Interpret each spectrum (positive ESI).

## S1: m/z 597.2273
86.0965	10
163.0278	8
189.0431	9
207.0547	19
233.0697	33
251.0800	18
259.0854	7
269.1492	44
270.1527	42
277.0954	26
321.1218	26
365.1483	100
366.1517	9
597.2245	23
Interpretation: Unknown. Observed at 2.2 min.

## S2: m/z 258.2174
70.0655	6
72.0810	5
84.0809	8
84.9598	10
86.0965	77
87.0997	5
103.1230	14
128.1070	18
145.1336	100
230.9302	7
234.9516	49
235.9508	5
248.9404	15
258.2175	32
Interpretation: C13H28N3O2+; most likely C13H27N3O2 as [M+H]+. No structure assigned. Class: Carboxylic acids and derivatives. Confidence 0.97. Observed at 1.7 min.
Possible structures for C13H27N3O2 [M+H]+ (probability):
0.19 CCC(C)C(N)C(=O)NCCCCCNC(C)=O (in silico)
0.03 CC(=O)NCCCCCNC(=O)C(N)CC(C)C (in silico)
0.78 not listed
Assigned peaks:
70.0655 C4H8N+
72.0810 C4H10N+
84.0809 C5H10N+
86.0965 C5H12N+
103.1230 C5H15N2+
128.1070 C7H14NO+
145.1336 C7H17N2O+
258.2175 precursor

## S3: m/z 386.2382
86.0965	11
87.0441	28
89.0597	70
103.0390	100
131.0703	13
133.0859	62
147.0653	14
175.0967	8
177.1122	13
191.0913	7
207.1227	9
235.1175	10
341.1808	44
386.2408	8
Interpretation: C16H36NO9+; most likely C16H32O9 as [M+NH4]+. No structure assigned. Confidence 0.96. Observed at 2.2 min.
Possible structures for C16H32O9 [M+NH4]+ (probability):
0.14 CCOC(=O)COCCOCCOCCOCCOCCOCCO
0.86 not listed
Assigned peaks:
87.0441 C4H7O2+
89.0597 C4H9O2+
103.0390 C4H7O3+
131.0703 C6H11O3+
147.0653 C6H11O4+
175.0967 C8H15O4+
177.1122 C8H17O4+
191.0913 C8H15O5+
207.1227 C9H19O5+
341.1808 C14H29O9+
386.2408 precursor

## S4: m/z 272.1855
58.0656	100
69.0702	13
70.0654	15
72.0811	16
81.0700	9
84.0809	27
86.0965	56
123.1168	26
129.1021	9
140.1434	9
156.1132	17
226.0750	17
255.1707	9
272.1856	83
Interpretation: C14H26NO4+; most likely C14H25NO4 as [M+H]+. No structure assigned. Confidence 0.94. Observed at 2.3 min.
Possible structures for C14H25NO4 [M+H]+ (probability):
0.38 CC1(C)CC(OC(=O)CCCC(=O)O)CC(C)(C)N1
0.12 COC(=O)CCC(=O)OC1CC(C)(C)NC(C)(C)C1
0.05 CC(CC(=O)OC1CC(C)(C)NC(C)(C)C1)C(=O)O
0.45 not listed
Assigned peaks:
58.0656 C3H8N+
69.0702 C5H9+
70.0654 C4H8N+
72.0811 C4H10N+
81.0700 C6H9+
84.0809 C5H10N+
86.0965 C5H12N+
123.1168 C9H15+
140.1434 C9H18N+
272.1856 precursor

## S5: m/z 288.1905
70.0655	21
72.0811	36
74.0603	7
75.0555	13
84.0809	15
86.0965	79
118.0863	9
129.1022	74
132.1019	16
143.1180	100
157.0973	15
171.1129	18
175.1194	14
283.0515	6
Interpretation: C13H26N3O4+; most likely C13H25N3O4 as [M+H]+. No structure assigned. Confidence 0.97. Observed at 1.9 min.
Possible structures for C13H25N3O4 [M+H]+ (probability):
0.07 Gly-Ile-Val, CCC(C)C(NC(=O)CN)C(=O)NC(C(=O)O)C(C)C
0.06 Gly-Val-Ile, CCC(C)C(NC(=O)C(NC(=O)CN)C(C)C)C(=O)O
0.87 not listed
Assigned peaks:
70.0655 C4H8N+
72.0811 C4H10N+
74.0603 C3H8NO+
75.0555 C2H7N2O+
84.0809 C5H10N+
86.0965 C5H12N+
118.0863 C5H12NO2+
129.1022 C6H13N2O+
132.1019 C6H14NO2+
143.1180 C7H15N2O+
157.0973 C7H13N2O2+
171.1129 C8H15N2O2+

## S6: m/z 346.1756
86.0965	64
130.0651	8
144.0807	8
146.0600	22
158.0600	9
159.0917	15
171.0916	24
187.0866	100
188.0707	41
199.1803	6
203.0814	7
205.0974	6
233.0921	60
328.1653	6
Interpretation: C18H24N3O4+; most likely C18H23N3O4 as [M+H]+. No structure assigned. Confidence 0.89. Observed at 1.6 min.
Assigned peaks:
86.0965 C5H12N+
130.0651 C9H8N+
144.0807 C10H10N+
146.0600 C9H8NO+
158.0600 C10H8NO+
159.0917 C10H11N2+
171.0916 C11H11N2+
187.0866 C11H11N2O+
188.0707 C11H10NO2+
203.0814 C11H11N2O2+
205.0974 C11H13N2O2+
233.0921 C12H13N2O3+
328.1653 C18H22N3O3+

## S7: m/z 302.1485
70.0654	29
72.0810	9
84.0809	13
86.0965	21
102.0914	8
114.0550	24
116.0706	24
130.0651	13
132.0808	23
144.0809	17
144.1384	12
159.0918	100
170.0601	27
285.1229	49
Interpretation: [M+H]+ of C16H19N3O3: trp-pro, NC(Cc1c[nH]c2ccccc12)C(=O)N1CCCC1C(=O)O, or an isomer much like it. Confidence 0.91. Observed at 2.5 min.
Possible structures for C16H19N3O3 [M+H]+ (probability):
0.91 trp-pro, NC(Cc1c[nH]c2ccccc12)C(=O)N1CCCC1C(=O)O
0.09 not listed
Assigned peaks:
70.0654 C4H8N+
72.0810 C4H10N+
84.0809 C5H10N+
86.0965 C5H12N+
102.0914 C5H12NO+
114.0550 C5H8NO2+
116.0706 C5H10NO2+
130.0651 C9H8N+
132.0808 C9H10N+
144.0809 C10H10N+
159.0918 C10H11N2+
170.0601 C11H8NO+
285.1229 C16H17N2O3+

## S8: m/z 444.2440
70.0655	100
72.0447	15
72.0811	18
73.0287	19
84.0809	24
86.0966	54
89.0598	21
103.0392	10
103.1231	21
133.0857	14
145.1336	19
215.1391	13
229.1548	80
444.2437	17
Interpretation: C19H34N5O7+; most likely C19H33N5O7 as [M+H]+. No structure assigned. Confidence 0.93. Observed at 1.7 min.
Assigned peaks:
70.0655 C4H8N+
72.0447 C3H6NO+
72.0811 C4H10N+
73.0287 C3H5O2+
84.0809 C5H10N+
86.0966 C5H12N+
89.0598 C4H9O2+
103.0392 C4H7O3+
103.1231 C5H15N2+
145.1336 C7H17N2O+
215.1391 C10H19N2O3+
229.1548 C11H21N2O3+
444.2437 precursor

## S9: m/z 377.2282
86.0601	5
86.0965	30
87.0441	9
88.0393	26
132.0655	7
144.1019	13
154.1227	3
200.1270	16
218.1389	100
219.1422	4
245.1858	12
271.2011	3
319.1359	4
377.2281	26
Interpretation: C17H33N2O7+; most likely C17H32N2O7 as [M+H]+. No structure assigned. Confidence 0.98. Observed at 2.1 min.
Assigned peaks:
86.0601 C4H8NO+
86.0965 C5H12N+
87.0441 C4H7O2+
88.0393 C3H6NO2+
132.0655 C5H10NO3+
144.1019 C7H14NO2+
218.1389 C10H20NO4+
245.1858 C12H25N2O3+
377.2281 precursor

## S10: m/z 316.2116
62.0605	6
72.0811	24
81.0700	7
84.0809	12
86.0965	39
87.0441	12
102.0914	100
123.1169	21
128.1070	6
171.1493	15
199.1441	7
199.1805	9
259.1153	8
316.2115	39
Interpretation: C16H30NO5+; most likely C16H29NO5 as [M+H]+. No structure assigned. Confidence 0.91. Observed at 1.9 min.
Possible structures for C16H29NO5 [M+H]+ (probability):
0.10 COC(=O)CCC(=O)OCCN1C(C)(C)CC(O)CC1(C)C
0.04 CC1(C)CC(OC(=O)CCCC(=O)O)CC(C)(C)N1CCO (in silico)
0.04 COC(=O)CCC(=O)OC1CC(C)(C)N(CCO)C(C)(C)C1 (in silico)
0.82 not listed
Assigned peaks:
62.0605 C2H8NO+
72.0811 C4H10N+
81.0700 C6H9+
84.0809 C5H10N+
86.0965 C5H12N+
87.0441 C4H7O2+
102.0914 C5H12NO+
123.1169 C9H15+
128.1070 C7H14NO+
316.2115 precursor

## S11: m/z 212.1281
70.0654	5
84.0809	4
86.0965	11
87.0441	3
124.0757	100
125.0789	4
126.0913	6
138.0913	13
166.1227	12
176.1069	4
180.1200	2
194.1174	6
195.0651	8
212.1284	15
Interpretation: The ion is C11H18NO3+. Confidence 1.00. Observed at 2.6 min.
Assigned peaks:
70.0654 C4H8N+
84.0809 C5H10N+
86.0965 C5H12N+
124.0757 C7H10NO+
126.0913 C7H12NO+
138.0913 C8H12NO+
166.1227 C10H16NO+
194.1174 C11H16NO2+
212.1284 precursor

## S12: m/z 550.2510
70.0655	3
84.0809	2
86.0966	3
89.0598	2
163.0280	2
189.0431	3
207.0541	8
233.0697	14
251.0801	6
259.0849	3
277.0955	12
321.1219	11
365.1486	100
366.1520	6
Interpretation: No annotation. Observed at 2.2 min.

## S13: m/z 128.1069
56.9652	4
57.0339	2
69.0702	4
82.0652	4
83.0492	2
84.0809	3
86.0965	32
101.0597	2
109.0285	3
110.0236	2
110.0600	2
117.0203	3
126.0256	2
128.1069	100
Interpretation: The ion is C7H14NO+. Confidence 1.00. Observed at 2.0 min.
Possible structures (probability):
0.24 3-Amino-5-methylhexanoic acid, CC(C)CC(N)CC(=O)O as [M+H-H2O]+
0.05 4-butylazetidin-2-one, CCCCC1CC(=O)N1 as [M+H]+
0.04 3-Amino-4-methylhexanoic acid, CCC(C)C(N)CC(=O)O as [M+H-H2O]+
0.03 4-(2-methylpropyl)azetidin-2-one, CC(C)CC1CC(=O)N1 as [M+H]+
0.64 not listed
Assigned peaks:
57.0339 C3H5O+
69.0702 C5H9+
82.0652 C5H8N+
83.0492 C5H7O+
84.0809 C5H10N+
86.0965 C5H12N+
128.1069 precursor

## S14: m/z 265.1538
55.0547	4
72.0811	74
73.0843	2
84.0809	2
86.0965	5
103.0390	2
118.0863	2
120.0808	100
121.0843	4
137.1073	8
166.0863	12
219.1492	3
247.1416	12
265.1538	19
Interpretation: [M+H]+ of Valylphenylalanine (C14H20N2O3); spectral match. CC(C)C(N)C(=O)NC(Cc1ccccc1)C(=O)O. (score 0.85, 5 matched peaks). Observed at 1.7 min.
Assigned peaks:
72.0811 C4H10N+ valine immonium
120.0808 C8H10N+ phenylalanine immonium
166.0863 C9H12NO2+
265.1538 precursor

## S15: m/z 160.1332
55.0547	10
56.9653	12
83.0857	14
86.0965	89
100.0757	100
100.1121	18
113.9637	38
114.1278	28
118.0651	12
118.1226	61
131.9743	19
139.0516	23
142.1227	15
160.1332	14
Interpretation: The ion is C8H18NO2+. Confidence 1.00. Observed at 1.9 min.
Assigned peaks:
55.0547 C4H7+
83.0857 C6H11+
86.0965 C5H12N+
100.0757 C5H10NO+
100.1121 C6H14N+
114.1278 C7H16N+
118.1226 C6H16NO+
142.1227 C8H16NO+
160.1332 precursor

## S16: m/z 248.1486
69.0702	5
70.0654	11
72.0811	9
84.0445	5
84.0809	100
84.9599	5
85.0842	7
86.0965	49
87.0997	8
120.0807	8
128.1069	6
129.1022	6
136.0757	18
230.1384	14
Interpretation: C11H22NO5+; most likely C11H21NO5 as [M+H]+. No structure assigned. Confidence 0.84. Observed at 2.0 min.
Assigned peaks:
69.0702 C5H9+
70.0654 C4H8N+
72.0811 C4H10N+
84.0445 C4H6NO+
84.0809 C5H10N+
86.0965 C5H12N+
120.0807 C8H10N+
128.1069 C7H14NO+
136.0757 C8H10NO+
230.1384 C11H20NO4+

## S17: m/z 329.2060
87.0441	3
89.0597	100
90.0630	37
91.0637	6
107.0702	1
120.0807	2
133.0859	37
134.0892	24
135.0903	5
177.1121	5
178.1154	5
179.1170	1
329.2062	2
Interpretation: Unknown. Observed at 2.2 min.

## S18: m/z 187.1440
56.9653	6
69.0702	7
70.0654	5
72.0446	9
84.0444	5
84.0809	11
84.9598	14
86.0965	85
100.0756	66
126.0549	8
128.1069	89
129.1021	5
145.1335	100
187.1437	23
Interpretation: Tentative: N-(5-acetamidopentyl)acetamide (C9H18N2O2, [M+H]+), CC(=O)NCCCCCNC(C)=O, or a close isomer. Observed at 1.7 min.
Assigned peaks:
69.0702 C5H9+
70.0654 C4H8N+
72.0446 C3H6NO+
84.0444 C4H6NO+
84.0809 C5H10N+
86.0965 C5H12N+
100.0756 C5H10NO+
128.1069 C7H14NO+
145.1335 C7H17N2O+
187.1437 precursor

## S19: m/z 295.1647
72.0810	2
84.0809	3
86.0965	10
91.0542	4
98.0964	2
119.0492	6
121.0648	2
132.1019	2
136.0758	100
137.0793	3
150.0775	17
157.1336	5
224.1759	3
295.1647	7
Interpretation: Level 2: H-Tyr-Leu-OH | C15H22N2O4 | [M+H]+ | c1(O)ccc(CC(N)C(=O)NC(CC(C)C)C(=O)O)cc1 Could also be H-Tyr-Ile-OH (CCC(C)C(NC(=O)C(N)Cc1ccc(O)cc1)C(=O)O). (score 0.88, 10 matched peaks). Observed at 1.8 min.
Assigned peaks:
86.0965 C5H12N+
91.0542 C7H7+
119.0492 C8H7O+
121.0648 C8H9O+
132.1019 C6H14NO2+
136.0758 C8H10NO+
295.1647 precursor

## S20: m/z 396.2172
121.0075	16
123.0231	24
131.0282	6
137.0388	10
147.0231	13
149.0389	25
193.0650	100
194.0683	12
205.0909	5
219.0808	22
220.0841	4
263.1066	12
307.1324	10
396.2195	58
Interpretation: Unassigned. Observed at 2.4 min.

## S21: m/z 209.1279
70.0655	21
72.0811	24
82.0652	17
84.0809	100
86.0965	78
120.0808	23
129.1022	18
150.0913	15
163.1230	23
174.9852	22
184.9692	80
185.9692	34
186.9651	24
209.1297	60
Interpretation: The ion is C11H17N2O2+. Confidence 0.92. Observed at 2.4 min.
Assigned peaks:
70.0655 C4H8N+
72.0811 C4H10N+
82.0652 C5H8N+
84.0809 C5H10N+
86.0965 C5H12N+
120.0808 C8H10N+
129.1022 C6H13N2O+
150.0913 C9H12NO+
163.1230 C10H15N2+
209.1297 precursor

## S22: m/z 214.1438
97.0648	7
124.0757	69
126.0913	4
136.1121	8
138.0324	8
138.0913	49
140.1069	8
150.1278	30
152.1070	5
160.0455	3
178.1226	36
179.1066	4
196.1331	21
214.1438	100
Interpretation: The ion is C11H20NO3+. Confidence 1.00. Observed at 2.5 min.
Assigned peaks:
97.0648 C6H9O+
124.0757 C7H10NO+
126.0913 C7H12NO+
136.1121 C9H14N+
138.0913 C8H12NO+
140.1069 C8H14NO+
150.1278 C10H16N+
152.1070 C9H14NO+
178.1226 C11H16NO+
179.1066 C11H15O2+
196.1331 C11H18NO2+
214.1438 precursor

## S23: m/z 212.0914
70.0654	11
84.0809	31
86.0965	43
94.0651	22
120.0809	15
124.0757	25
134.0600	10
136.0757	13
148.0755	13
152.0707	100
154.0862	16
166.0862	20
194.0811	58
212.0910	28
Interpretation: C10H14NO4+; most likely C10H13NO4 as [M+H]+. No structure assigned. Confidence 0.92. Observed at 2.1 min.
Assigned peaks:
70.0654 C4H8N+
84.0809 C5H10N+
94.0651 C6H8N+
120.0809 C8H10N+
124.0757 C7H10NO+
134.0600 C8H8NO+
136.0757 C8H10NO+
148.0755 C9H10NO+
152.0707 C8H10NO2+
154.0862 C8H12NO2+
166.0862 C9H12NO2+
194.0811 C10H12NO3+
212.0910 precursor

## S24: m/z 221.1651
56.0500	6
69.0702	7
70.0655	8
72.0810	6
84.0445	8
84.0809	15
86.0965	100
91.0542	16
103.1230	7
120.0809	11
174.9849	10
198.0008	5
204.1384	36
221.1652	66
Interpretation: C13H21N2O+; most likely C13H20N2O as [M+H]+. No structure assigned. Confidence 0.94. Observed at 2.0 min.
Possible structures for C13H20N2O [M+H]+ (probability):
0.23 N-(5-aminopentyl)-2-phenylacetamide, NCCCCCNC(=O)Cc1ccccc1 (in silico)
0.77 not listed
Assigned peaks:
56.0500 C3H6N+
69.0702 C5H9+
70.0655 C4H8N+
72.0810 C4H10N+
84.0445 C4H6NO+
84.0809 C5H10N+
86.0965 C5H12N+
91.0542 C7H7+
103.1230 C5H15N2+
120.0809 C8H10N+
204.1384 C13H18NO+
221.1652 precursor

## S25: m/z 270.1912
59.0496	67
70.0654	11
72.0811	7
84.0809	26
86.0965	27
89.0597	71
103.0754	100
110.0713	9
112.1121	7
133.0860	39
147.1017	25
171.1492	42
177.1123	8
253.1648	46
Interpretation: The ion is C11H28NO6+. Confidence 1.00. Observed at 2.0 min.
Assigned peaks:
59.0496 C3H7O+
89.0597 C4H9O2+
103.0754 C5H11O2+
147.1017 C7H15O3+
177.1123 C8H17O4+
253.1648 C11H25O6+

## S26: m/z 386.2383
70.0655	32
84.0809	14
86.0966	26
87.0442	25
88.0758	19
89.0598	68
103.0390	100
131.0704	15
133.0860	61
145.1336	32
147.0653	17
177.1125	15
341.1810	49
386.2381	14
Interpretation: The ion is C16H36NO9+. Confidence 0.96. Observed at 1.7 min.
Assigned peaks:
87.0442 C4H7O2+
89.0598 C4H9O2+
103.0390 C4H7O3+
131.0704 C6H11O3+
147.0653 C6H11O4+
177.1125 C8H17O4+
341.1810 C14H29O9+
386.2381 precursor

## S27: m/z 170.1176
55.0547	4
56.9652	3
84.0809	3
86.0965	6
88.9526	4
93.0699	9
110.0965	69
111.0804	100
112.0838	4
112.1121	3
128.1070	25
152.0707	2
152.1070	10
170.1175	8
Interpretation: The ion is C9H16NO2+. Confidence 1.00. Observed at 1.9 min.
Assigned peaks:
55.0547 C4H7+
86.0965 C5H12N+
93.0699 C7H9+
110.0965 C7H12N+
111.0804 C7H11O+
128.1070 C7H14NO+
152.1070 C9H14NO+
170.1175 precursor

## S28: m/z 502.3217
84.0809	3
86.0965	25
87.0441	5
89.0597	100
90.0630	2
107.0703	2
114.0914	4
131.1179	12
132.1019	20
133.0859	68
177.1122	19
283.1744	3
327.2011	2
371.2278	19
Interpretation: The ion is C22H48NO11+. Confidence 1.00. Observed at 2.5 min.
Assigned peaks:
87.0441 C4H7O2+
89.0597 C4H9O2+
177.1122 C8H17O4+
371.2278 C16H35O9+

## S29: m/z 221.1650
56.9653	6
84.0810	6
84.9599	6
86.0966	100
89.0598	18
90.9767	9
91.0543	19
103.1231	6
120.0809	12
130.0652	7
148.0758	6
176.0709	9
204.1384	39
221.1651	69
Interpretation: C13H21N2O+; most likely C13H20N2O as [M+H]+. No structure assigned. Confidence 0.95. Observed at 1.5 min.
Possible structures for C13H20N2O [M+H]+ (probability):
0.23 N-(5-aminopentyl)-2-phenylacetamide, NCCCCCNC(=O)Cc1ccccc1 (in silico)
0.77 not listed
Assigned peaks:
84.0810 C5H10N+
86.0966 C5H12N+
91.0543 C7H7+
103.1231 C5H15N2+
120.0809 C8H10N+
148.0758 C9H10NO+
204.1384 C13H18NO+
221.1651 precursor

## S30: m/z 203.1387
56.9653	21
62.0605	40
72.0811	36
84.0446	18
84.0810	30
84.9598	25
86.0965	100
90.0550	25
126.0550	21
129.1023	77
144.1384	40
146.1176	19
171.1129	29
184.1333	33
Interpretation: The ion is C9H19N2O3+. Confidence 0.99. Observed at 1.8 min.
Assigned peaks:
62.0605 C2H8NO+
72.0811 C4H10N+
84.0446 C4H6NO+
84.0810 C5H10N+
86.0965 C5H12N+
90.0550 C3H8NO2+
126.0550 C6H8NO2+
129.1023 C6H13N2O+
144.1384 C8H18NO+
146.1176 C7H16NO2+
171.1129 C8H15N2O2+

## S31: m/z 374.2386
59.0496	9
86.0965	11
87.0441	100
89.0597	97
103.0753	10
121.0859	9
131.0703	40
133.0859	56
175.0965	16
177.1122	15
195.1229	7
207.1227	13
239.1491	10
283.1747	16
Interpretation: C15H36NO9+; most likely C15H32O9 as [M+NH4]+. No structure assigned. Class: Organooxygen compounds. Confidence 0.94. Observed at 2.3 min.
Possible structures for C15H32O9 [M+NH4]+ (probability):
0.16 OCCOCCOCCOCCOCCOCCOCC(O)CO
0.84 not listed
Assigned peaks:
59.0496 C3H7O+
87.0441 C4H7O2+
89.0597 C4H9O2+
103.0753 C5H11O2+
131.0703 C6H11O3+
175.0965 C8H15O4+
177.1122 C8H17O4+
195.1229 C8H19O5+
239.1491 C10H23O6+
283.1747 C12H27O7+

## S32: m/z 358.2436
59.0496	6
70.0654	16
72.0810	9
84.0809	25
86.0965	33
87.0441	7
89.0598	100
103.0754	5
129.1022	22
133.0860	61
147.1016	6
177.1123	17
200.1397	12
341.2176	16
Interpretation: The ion is C15H36NO8+. Confidence 0.97. Observed at 2.5 min.
Assigned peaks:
59.0496 C3H7O+
87.0441 C4H7O2+
89.0598 C4H9O2+
103.0754 C5H11O2+
147.1016 C7H15O3+
177.1123 C8H17O4+
341.2176 C15H33O8+

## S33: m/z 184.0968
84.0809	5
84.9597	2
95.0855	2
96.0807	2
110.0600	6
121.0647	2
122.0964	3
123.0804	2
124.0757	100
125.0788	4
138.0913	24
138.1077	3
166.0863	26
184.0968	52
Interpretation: C9H14NO3+; most likely C9H13NO3 as [M+H]+. No structure assigned. Confidence 0.92. Observed at 2.4 min.
Possible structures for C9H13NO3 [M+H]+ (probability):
0.07 CC1(C)OC(=O)C2C(=O)NCCC21
0.04 O=C(O)CC12CCCN1C(=O)CC2 (in silico)
0.89 not listed
Assigned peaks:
84.0809 C5H10N+
110.0600 C6H8NO+
124.0757 C7H10NO+
138.0913 C8H12NO+
166.0863 C9H12NO2+
184.0968 precursor

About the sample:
Sample origin: Homo sapiens
MS platform: Q Exactive
Study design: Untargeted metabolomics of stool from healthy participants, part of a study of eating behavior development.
Material: stool
Method: C18 RP-UHPLC, Q Exactive, positive mode
Clinical group: healthy
Extract: ethanol-water (9:1)
Title: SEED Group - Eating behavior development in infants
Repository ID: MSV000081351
